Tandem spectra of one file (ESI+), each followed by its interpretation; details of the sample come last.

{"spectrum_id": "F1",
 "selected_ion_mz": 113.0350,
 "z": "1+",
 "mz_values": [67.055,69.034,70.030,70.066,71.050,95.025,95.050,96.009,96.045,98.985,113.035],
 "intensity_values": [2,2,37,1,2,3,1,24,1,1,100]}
The ion is C4H5N2O2+. Class: Diazines. (p = 1.00). tR 0.3 min.
Assigned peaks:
  70.030: C3H4NO+ loss of HNCO
  95.025: C4H3N2O+ loss of H2O
  96.009: C4H2NO2+ loss of NH3
  113.035: C4H5N2O2+ (precursor)

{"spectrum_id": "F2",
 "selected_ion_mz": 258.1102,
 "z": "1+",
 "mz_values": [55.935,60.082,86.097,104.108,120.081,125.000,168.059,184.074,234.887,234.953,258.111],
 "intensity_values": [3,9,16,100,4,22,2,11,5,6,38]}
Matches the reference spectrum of Glycero-3-phosphocholine. Formula C8H21NO6P, ion [M]+, structure C[N+](C)(C)CCOP(=O)(O)OCC(O)CO. Class: Glycerophospholipids. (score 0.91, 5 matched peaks). tR 0.7 min.
Assigned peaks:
  60.082: C3H10N+
  86.097: C5H12N+
  104.108: C5H14NO+
  125.000: C2H6O4P+
  184.074: C5H15NO4P+ loss of C3H6O2
  258.111: C8H21NO6P+ (precursor)

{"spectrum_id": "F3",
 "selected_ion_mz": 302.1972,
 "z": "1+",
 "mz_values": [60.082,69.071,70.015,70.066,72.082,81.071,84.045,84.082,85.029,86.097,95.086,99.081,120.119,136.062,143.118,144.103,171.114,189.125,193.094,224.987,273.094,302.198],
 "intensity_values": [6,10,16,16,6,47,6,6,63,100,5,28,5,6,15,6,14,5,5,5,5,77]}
Lipid: CAR 8:1;O (C15H27NO5, [M+H]+). The places of the oxygens and of any double bond are not determined. tR 2.3 min.
Assigned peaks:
  60.082: C3H10N+
  69.071: C5H9+
  70.066: C4H8N+
  72.082: C4H10N+
  81.071: C6H9+
  84.045: C4H6NO+
  84.082: C5H10N+
  85.029: C4H5O2+
  86.097: C5H12N+
  95.086: C7H11+
  99.081: C6H11O+
  144.103: C7H14NO2+
  302.198: C15H28NO5+ (precursor)

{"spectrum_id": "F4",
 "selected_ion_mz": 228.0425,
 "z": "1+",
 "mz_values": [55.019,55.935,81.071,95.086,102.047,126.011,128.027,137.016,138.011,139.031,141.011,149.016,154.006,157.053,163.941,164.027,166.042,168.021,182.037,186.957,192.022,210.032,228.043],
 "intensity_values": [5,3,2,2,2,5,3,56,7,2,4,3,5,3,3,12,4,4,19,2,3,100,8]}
C10H11ClNO3+; most likely C10H10ClNO3 as [M+H]+. No structure assigned. (p = 0.99). tR 2.5 min.
Assigned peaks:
  55.019: C3H3O+
  126.011: C6H5ClN+
  137.016: C8H6Cl+ loss of C2H5NO3
  138.011: C7H5ClN+ loss of C3H6O3
  154.006: C7H5ClNO+ loss of C3H6O2
  164.027: C9H7ClN+ loss of CH2O2 + H2O
  182.037: C9H9ClNO+ loss of CH2O2
  210.032: C10H9ClNO2+ loss of H2O
  228.043: C10H11ClNO3+ (precursor)
Structure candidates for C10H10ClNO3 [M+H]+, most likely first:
  4-(4-chlorophenyl)-4-hydroxyiminobutanoic acid, O=C(O)CCC(=NO)c1ccc(Cl)cc1: 0.30
  4-(4-chloroanilino)-4-oxobutanoic acid, O=C(O)CCC(=O)Nc1ccc(Cl)cc1: 0.04
  other: 0.66

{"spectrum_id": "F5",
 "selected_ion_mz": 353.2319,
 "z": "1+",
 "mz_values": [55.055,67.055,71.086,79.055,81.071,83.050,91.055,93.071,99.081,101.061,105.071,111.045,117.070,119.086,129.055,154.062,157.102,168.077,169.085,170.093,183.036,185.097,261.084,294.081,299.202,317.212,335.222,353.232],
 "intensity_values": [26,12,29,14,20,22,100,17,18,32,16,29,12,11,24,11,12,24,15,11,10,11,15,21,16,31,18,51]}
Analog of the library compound (CCC=CCC(O)C=CC1C(O)CC2OC(=CCCCC(=O)O)CC21); mass difference +2.0157, +H2. So [M+H]+ of C20H32O5. The scaffold is a hypothesis. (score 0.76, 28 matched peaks). tR 2.6 min.
Assigned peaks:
  55.055: C4H7+
  67.055: C5H7+
  71.086: C5H11+
  79.055: C6H7+
  81.071: C6H9+
  83.050: C5H7O+
  91.055: C7H7+
  93.071: C7H9+
  101.061: C5H9O2+
  105.071: C8H9+
  111.045: C6H7O2+
  117.070: C9H9+
  119.086: C9H11+
  129.055: C6H9O3+
  157.102: C12H13+
  185.097: C13H13O+
  317.212: C20H29O3+ loss of 2 H2O
  335.222: C20H31O4+ loss of H2O
  353.232: C20H33O5+ (precursor)

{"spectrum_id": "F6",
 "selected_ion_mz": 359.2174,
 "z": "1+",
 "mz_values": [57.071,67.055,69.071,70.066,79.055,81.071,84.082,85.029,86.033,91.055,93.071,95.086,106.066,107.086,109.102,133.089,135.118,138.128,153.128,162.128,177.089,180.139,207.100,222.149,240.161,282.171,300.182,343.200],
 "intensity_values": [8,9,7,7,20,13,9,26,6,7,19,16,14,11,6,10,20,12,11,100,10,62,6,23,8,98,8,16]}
C17H31N2O6+; most likely C17H27NO6 as [M+NH4]+. No structure assigned. (p = 0.72). tR 2.8 min.
Assigned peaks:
  57.071: C4H9+
  67.055: C5H7+
  69.071: C5H9+
  70.066: C4H8N+
  79.055: C6H7+
  81.071: C6H9+
  84.082: C5H10N+
  85.029: C4H5O2+
  91.055: C7H7+
  93.071: C7H9+
  95.086: C7H11+
  106.066: C7H8N+
  107.086: C8H11+
  109.102: C8H13+
  135.118: C10H15+
  138.128: C9H16N+
  153.128: C10H17O+
  162.128: C11H16N+
  180.139: C11H18NO+
  240.161: C13H22NO3+
  282.171: C15H24NO4+ loss of C2H7NO2
  300.182: C15H26NO5+ loss of C2H5NO
  343.200: C17H29NO6+•

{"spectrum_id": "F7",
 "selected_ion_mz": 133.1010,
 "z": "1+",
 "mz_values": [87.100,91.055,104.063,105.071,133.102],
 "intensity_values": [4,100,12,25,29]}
The ion is C10H13+. (p = 0.99). tR 3.2 min.
Assigned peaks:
  91.055: C7H7+ loss of C3H6
  104.063: C8H8+•
  105.071: C8H9+ loss of C2H4
  133.102: C10H13+ (precursor)

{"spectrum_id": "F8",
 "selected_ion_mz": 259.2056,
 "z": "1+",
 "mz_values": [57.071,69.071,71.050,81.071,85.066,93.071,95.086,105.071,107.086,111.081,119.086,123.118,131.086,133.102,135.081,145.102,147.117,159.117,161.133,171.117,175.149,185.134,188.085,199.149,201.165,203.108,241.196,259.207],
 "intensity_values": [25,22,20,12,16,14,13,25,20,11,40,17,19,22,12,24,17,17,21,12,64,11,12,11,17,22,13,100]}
The ion is C18H27O+. Class: Prenol lipids. (p = 1.00). tR 3.2 min.
Assigned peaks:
  57.071: C4H9+
  69.071: C5H9+
  71.050: C4H7O+
  81.071: C6H9+
  85.066: C5H9O+
  93.071: C7H9+
  95.086: C7H11+
  105.071: C8H9+
  107.086: C8H11+
  111.081: C7H11O+
  119.086: C9H11+
  123.118: C9H15+
  131.086: C10H11+
  133.102: C10H13+
  135.081: C9H11O+
  145.102: C11H13+
  147.117: C11H15+
  159.117: C12H15+
  161.133: C12H17+ loss of C6H10O
  171.117: C13H15+ loss of C5H12O
  175.149: C13H19+ loss of C5H8O
  185.134: C14H17+ loss of C4H10O
  199.149: C15H19+ loss of C3H8O
  201.165: C15H21+ loss of C3H6O
  241.196: C18H25+ loss of H2O
  259.207: C18H27O+ (precursor)

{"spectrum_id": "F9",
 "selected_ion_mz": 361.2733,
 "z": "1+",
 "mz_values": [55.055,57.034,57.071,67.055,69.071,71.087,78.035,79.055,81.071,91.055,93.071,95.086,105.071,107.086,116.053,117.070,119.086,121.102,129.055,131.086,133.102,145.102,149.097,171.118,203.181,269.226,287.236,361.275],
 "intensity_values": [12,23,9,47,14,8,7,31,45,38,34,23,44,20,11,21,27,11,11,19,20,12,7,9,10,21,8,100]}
The ion is C23H37O3+. (p = 1.00). tR 4.8 min.
Assigned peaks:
  55.055: C4H7+
  57.034: C3H5O+
  57.071: C4H9+
  67.055: C5H7+
  69.071: C5H9+
  71.087: C5H11+
  79.055: C6H7+
  81.071: C6H9+
  91.055: C7H7+
  93.071: C7H9+
  95.086: C7H11+
  105.071: C8H9+
  107.086: C8H11+
  117.070: C9H9+
  119.086: C9H11+
  121.102: C9H13+
  129.055: C6H9O3+
  131.086: C10H11+
  133.102: C10H13+
  145.102: C11H13+
  149.097: C10H13O+
  171.118: C13H15+
  203.181: C15H23+
  361.275: C23H37O3+ (precursor)

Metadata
Organism or sample type: Mus musculus
Instrument: Q Exactive Plus
Health: healthy
Latitude and longitude as deposited: 35.19 N, 97.44 W
Extract: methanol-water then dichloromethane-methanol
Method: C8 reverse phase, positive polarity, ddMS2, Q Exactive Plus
Treatment: uninfected control
Material: lung tissue
Project: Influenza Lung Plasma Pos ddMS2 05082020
